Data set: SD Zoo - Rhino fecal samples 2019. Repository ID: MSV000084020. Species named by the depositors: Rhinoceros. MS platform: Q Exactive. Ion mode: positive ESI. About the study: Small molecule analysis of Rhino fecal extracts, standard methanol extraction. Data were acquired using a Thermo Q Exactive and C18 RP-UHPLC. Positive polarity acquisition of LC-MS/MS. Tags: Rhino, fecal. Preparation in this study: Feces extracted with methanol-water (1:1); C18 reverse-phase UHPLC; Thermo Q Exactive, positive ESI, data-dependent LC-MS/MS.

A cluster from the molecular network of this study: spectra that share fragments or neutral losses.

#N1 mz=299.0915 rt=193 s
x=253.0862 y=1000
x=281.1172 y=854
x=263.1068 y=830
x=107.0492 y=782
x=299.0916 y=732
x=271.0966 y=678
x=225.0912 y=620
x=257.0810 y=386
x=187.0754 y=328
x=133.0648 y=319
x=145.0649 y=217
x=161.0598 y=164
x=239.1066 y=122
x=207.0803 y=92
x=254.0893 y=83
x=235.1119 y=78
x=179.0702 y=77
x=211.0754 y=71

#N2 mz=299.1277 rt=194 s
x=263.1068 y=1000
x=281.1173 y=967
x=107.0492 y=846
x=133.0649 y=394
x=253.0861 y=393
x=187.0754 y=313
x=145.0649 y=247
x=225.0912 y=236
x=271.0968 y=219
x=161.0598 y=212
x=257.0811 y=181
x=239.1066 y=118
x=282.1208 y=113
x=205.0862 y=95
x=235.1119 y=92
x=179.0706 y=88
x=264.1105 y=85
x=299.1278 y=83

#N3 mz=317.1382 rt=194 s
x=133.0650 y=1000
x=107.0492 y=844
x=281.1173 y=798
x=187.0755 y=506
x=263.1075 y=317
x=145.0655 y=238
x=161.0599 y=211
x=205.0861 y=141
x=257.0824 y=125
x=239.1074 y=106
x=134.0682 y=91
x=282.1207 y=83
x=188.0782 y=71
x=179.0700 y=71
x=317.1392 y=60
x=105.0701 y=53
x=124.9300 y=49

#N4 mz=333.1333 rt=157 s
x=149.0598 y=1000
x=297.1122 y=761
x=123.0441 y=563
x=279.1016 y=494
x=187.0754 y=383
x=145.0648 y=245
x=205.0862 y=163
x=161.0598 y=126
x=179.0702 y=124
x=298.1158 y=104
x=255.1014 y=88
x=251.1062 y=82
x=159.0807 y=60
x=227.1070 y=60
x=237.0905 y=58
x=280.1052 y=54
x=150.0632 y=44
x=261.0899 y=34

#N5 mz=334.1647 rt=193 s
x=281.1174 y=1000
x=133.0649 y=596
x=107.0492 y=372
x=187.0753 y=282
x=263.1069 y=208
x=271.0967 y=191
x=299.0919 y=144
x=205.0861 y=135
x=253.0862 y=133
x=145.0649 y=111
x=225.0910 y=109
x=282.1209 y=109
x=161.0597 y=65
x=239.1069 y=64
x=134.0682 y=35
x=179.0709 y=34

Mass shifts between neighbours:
N5 vs N2: delta m/z 35.0370, +H5NO
N5 vs N3: delta m/z 17.0265, +H3N
N5 vs N1: delta m/z 35.0732, +CH9N
N4 vs N3: delta m/z 15.9951, +O

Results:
N2: C18H18O4, [M+H]+: Enterolactone or an isomer (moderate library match). O=C1OCC(Cc2cccc(O)c2)C1Cc1cccc(O)c1
N5: C18H24NO5+; most likely C18H20O5 as [M+NH4]+. No structure assigned.
N3: Composition C18H21O5+; not identified further.
N1: Composition C17H15O5+; not identified further.
N4: Composition C18H21O6+; not identified further.
